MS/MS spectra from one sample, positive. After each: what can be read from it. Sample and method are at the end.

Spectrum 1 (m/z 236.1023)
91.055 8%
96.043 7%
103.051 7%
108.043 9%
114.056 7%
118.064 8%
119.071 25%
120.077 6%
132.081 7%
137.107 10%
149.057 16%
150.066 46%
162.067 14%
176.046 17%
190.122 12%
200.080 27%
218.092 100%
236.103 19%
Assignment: C11H14N3O3+; most likely C11H13N3O3 as [M+H]+. No structure assigned. Class: Carboxylic acids and derivatives. Observed at 55 s.
Ranked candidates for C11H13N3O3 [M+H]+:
- O=C(O)CCCNc1nc2ccc(O)cc2[nH]1 (in silico), p=18%
- none of these, p=82%
Peaks:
- 103.051: C3H7N2O2+ (loss of C8H7NO)
- 118.064: C8H8N+ (loss of C3H6N2O3)
- 132.081: C9H10N+ (loss of C2H4N2O3)
- 137.107: C8H13N2+ (loss of C3HNO3)
- 149.057: C7H7N3O+•
- 150.066: C7H8N3O+ (loss of C4H6O2)
- 162.067: C10H10O2+•
- 176.046: C10H8O3+•
- 200.080: C11H10N3O+ (loss of 2 H2O)
- 218.092: C11H12N3O2+ (loss of H2O)
- 236.103: precursor

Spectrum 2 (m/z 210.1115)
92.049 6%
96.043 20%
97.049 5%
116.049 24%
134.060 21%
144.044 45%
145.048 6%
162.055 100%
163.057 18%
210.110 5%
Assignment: The ion is C11H16NO3+. Observed at 83 s.
Peaks:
- 92.049: C6H6N+ (loss of C5H10O3)
- 96.043: C5H6NO+ (loss of C6H10O2)
- 116.049: C8H6N+ (loss of C3H10O3)
- 134.060: C8H8NO+ (loss of C3H8O2)
- 144.044: C9H6NO+ (loss of C2H10O2)
- 162.055: C9H8NO2+ (loss of C2H8O)
- 210.110: precursor

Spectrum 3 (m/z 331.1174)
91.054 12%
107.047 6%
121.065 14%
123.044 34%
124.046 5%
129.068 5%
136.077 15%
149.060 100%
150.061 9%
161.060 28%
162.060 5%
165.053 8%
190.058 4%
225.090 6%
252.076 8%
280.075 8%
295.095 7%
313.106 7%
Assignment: C18H19O6+; most likely C18H18O6 as [M+H]+. No structure assigned. Class: Furanoid lignans. Observed at 190 s.
Ranked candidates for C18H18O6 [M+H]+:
- 3,4-bis[(3,4-dihydroxyphenyl)methyl]oxolan-2-one, O=C1OCC(Cc2ccc(O)c(O)c2)C1Cc1ccc(O)c(O)c1, p=13%
- O=C1OCC(Cc2cc(O)cc(O)c2)C1Cc1cc(O)cc(O)c1 (in silico), p=6%
- none of these, p=81%
Peaks:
- 91.054: C7H7+
- 121.065: C8H9O+
- 123.044: C7H7O2+
- 129.068: C10H9+
- 149.060: C9H9O2+ (loss of C9H10O4)
- 161.060: C10H9O2+ (loss of C8H10O4)
- 165.053: C9H9O3+ (loss of C9H10O3)
- 225.090: C15H13O2+ (loss of C3H6O4)
- 295.095: C18H15O4+ (loss of 2 H2O)
- 313.106: C18H17O5+ (loss of H2O)

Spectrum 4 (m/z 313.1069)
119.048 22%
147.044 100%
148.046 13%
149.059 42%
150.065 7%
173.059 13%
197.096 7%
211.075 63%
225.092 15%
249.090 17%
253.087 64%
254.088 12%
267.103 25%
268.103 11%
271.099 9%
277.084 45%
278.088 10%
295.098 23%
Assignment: C18H17O5+; most likely C18H16O5 as [M+H]+. No structure assigned. Observed at 202 s.
Ranked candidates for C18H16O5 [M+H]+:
- O=C1CCc2ccc(O)c(c2)Oc2cccc(c2)C2OC2CO1, p=7%
- Combretastatin D-1, O=C1CCc2ccc(O)c(c2)Oc2ccc(cc2)C2OC2CO1, p=3%
- none of these, p=90%
Peaks:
- 119.048: C8H7O+ (loss of C10H10O4)
- 147.044: C9H7O2+ (loss of C9H10O3)
- 149.059: C9H9O2+ (loss of C9H8O3)
- 173.059: C11H9O2+ (loss of C7H8O3)
- 211.075: C14H11O2+ (loss of C4H6O3)
- 249.090: C17H13O2+ (loss of CH2O2 + H2O)
- 277.084: C18H13O3+ (loss of 2 H2O)

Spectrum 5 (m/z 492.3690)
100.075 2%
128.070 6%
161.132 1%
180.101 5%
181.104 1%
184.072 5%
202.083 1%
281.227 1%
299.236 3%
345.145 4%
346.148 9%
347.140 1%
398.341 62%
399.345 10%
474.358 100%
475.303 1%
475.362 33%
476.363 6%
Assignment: Best ion formula, uncertain: C29H50NO5+. Observed at 242 s.
Peaks:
- 128.070: C6H10NO2+
- 180.101: C10H14NO2+
- 398.341: C27H44NO+ (loss of C2H6O4)
- 474.358: C29H48NO4+ (loss of H2O)

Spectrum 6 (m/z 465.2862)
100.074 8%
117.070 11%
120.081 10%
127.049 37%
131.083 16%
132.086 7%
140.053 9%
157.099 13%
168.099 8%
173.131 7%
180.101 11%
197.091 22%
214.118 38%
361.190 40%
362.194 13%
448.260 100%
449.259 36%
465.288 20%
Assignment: The ion is C27H37N4O3+. Observed at 250 s.
Peaks:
- 117.070: C9H9+
- 120.081: C8H10N+
- 127.049: C5H7N2O2+
- 180.101: C10H14NO2+
- 197.091: C9H13N2O3+
- 214.118: C9H16N3O3+
- 361.190: C23H25N2O2+ (loss of C4H12N2O)
- 448.260: C27H34N3O3+ (loss of NH3)
- 465.288: precursor

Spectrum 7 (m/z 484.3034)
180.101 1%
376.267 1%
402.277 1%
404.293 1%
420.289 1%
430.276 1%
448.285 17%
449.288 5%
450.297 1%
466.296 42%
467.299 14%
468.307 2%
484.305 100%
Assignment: C29H42NO5+; most likely C29H41NO5 as [M+H]+. No structure assigned. Observed at 258 s.
Ranked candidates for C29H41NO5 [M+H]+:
- CC1CC(=O)C2CC(=O)C3C(C)(CC45OC(=O)CC3(C)C4(C)CCC34CC(C)CC(CN35)O4)C2C1 (in silico), p=13%
- C=C1CC2C(CC(=O)C3C2(C)CC24OC(=O)CC3(C)C2(C)CCC23CC(C)CC(CN24)O3)CC1O, p=6%
- none of these, p=81%
Peaks:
- 448.285: C29H38NO3+ (loss of 2 H2O)
- 466.296: C29H40NO4+ (loss of H2O)
- 484.305: precursor

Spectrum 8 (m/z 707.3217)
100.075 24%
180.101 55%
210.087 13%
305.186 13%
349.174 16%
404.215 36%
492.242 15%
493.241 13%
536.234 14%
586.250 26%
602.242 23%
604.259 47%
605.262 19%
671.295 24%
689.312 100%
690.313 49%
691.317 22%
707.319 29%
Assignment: Best formula C40H46F3N2O4P as [M+H]+; not identified further. Observed at 266 s.
Peaks:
- 100.075: C5H10NO+
- 586.250: C35H38FNO4P+ (loss of C5H9F2N)
- 689.312: C40H45F3N2O3P+ (loss of H2O)
- 707.319: precursor

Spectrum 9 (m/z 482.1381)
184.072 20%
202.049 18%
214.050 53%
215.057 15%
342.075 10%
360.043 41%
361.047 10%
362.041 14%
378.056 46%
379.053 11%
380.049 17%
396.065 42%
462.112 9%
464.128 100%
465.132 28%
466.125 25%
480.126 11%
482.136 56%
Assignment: Level 4: C22H18F2N7O4+. Observed at 279 s.
Peaks:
- 464.128: C22H16F2N7O3+ (loss of H2O)
- 482.136: precursor

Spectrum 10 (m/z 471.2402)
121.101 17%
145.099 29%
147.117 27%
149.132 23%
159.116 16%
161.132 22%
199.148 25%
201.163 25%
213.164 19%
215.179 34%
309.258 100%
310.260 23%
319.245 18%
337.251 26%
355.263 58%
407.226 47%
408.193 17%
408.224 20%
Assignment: The ion is C24H39O7S+. Class: Steroids and steroid derivatives. Observed at 281 s.
Ranked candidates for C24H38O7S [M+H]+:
- CC(CCC(=O)O)C1CCC2C3CCC4CC(OS(=O)(=O)O)CCC4(C)C3CC(=O)C12C (in silico), p=13%
- none of these, p=87%
Peaks:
- 121.101: C9H13+
- 147.117: C11H15+
- 149.132: C11H17+
- 159.116: C12H15+
- 161.132: C12H17+
- 199.148: C15H19+
- 201.163: C15H21+
- 213.164: C16H21+
- 215.179: C16H23+
- 309.258: C23H33+ (loss of CH6O7S)
- 319.245: C21H35S+ (loss of C3H4O7)

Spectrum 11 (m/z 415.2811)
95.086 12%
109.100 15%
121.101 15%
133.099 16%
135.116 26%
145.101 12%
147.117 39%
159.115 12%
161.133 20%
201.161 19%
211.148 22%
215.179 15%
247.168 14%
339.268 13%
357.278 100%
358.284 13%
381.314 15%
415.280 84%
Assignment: The ion is C24H40NaO4+. Class: Steroids and steroid derivatives. May be an in-source fragment. Observed at 333 s.
Peaks:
- 95.086: C7H11+
- 109.100: C8H13+
- 121.101: C9H13+
- 135.116: C10H15+
- 145.101: C11H13+
- 147.117: C11H15+
- 161.133: C12H17+
- 211.148: C16H19+
- 215.179: C16H23+
- 247.168: C16H23O2+ (loss of C8H17NaO2)
- 339.268: C24H35O+ (loss of H5NaO3)
- 357.278: C24H37O2+ (loss of H3NaO2)
- 415.280: precursor

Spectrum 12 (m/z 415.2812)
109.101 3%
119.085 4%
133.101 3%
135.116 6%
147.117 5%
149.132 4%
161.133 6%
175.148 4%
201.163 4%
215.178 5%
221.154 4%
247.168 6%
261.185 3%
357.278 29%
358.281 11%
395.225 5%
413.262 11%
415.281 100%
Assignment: The ion is C24H40NaO4+. Class: Steroids and steroid derivatives. Observed at 354 s.
Peaks:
- 109.101: C8H13+
- 119.085: C9H11+
- 133.101: C10H13+
- 135.116: C10H15+
- 147.117: C11H15+
- 149.132: C11H17+
- 161.133: C12H17+
- 175.148: C13H19+
- 201.163: C15H21+
- 215.178: C16H23+
- 221.154: C14H21O2+ (loss of C10H19NaO2)
- 247.168: C16H23O2+ (loss of C8H17NaO2)
- 261.185: C17H25O2+ (loss of C7H15NaO2)
- 357.278: C24H37O2+ (loss of H3NaO2)
- 415.281: precursor

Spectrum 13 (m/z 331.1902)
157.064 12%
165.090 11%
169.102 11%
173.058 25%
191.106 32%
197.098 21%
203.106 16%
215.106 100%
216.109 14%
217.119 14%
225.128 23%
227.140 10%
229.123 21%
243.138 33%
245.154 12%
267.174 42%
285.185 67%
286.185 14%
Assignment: Neutral formula C20H26O4 ([M+H]+); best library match carnosol, SMILES CC(C)c1cc2c(c(O)c1O)C13CCCC(C)(C)C1CC2OC3=O. (Prenol lipids). Observed at 360 s.
Peaks:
- 165.090: C10H13O2+ (loss of C10H14O2)
- 173.058: C11H9O2+ (loss of C9H18O2)
- 191.106: C12H15O2+ (loss of C8H12O2)
- 203.106: C13H15O2+ (loss of C7H12O2)
- 215.106: C14H15O2+ (loss of C6H12O2)
- 243.138: C16H19O2+ (loss of C4H8O2)
- 267.174: C19H23O+ (loss of CH2O2 + H2O)
- 285.185: C19H25O2+ (loss of CH2O2)

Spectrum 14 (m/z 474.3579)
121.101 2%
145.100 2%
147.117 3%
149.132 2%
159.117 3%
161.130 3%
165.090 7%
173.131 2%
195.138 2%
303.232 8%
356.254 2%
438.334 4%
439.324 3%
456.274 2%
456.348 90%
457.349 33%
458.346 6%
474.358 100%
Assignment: The ion is C29H48NO4+. Observed at 386 s.
Peaks:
- 165.090: C10H13O2+
- 303.232: C20H31O2+ (loss of C9H17NO2)
- 438.334: C29H44NO2+ (loss of 2 H2O)
- 456.348: C29H46NO3+ (loss of H2O)
- 474.358: precursor

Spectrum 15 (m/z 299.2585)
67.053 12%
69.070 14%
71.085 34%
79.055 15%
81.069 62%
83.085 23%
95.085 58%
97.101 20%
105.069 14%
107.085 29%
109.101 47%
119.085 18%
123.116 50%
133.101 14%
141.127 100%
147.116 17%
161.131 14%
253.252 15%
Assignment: The ion is C18H35O3+. Class: Fatty Acyls. Observed at 431 s.
Peaks:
- 67.053: C5H7+
- 69.070: C5H9+
- 71.085: C5H11+
- 81.069: C6H9+
- 83.085: C6H11+
- 95.085: C7H11+
- 97.101: C7H13+
- 105.069: C8H9+ (loss of C10H26O3)
- 107.085: C8H11+ (loss of C10H24O3)
- 109.101: C8H13+ (loss of C10H22O3)
- 119.085: C9H11+ (loss of C9H24O3)
- 123.116: C9H15+ (loss of C9H20O3)
- 133.101: C10H13+ (loss of C8H22O3)
- 141.127: C9H17O+ (loss of C9H18O2)
- 147.116: C11H15+ (loss of C7H20O3)
- 161.131: C12H17+ (loss of C6H18O3)
- 253.252: C17H33O+ (loss of CH2O2)

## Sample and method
Species: Homo sapiens
Mass spectrometer: maXis
Preparation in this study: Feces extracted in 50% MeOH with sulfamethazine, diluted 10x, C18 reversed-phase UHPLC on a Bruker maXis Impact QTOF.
Extract: 50% methanol
Material: feces
Clinical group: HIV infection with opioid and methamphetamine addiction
Method: C18 RP-UHPLC, Bruker maXis Impact
Treatment: no buffer
Title: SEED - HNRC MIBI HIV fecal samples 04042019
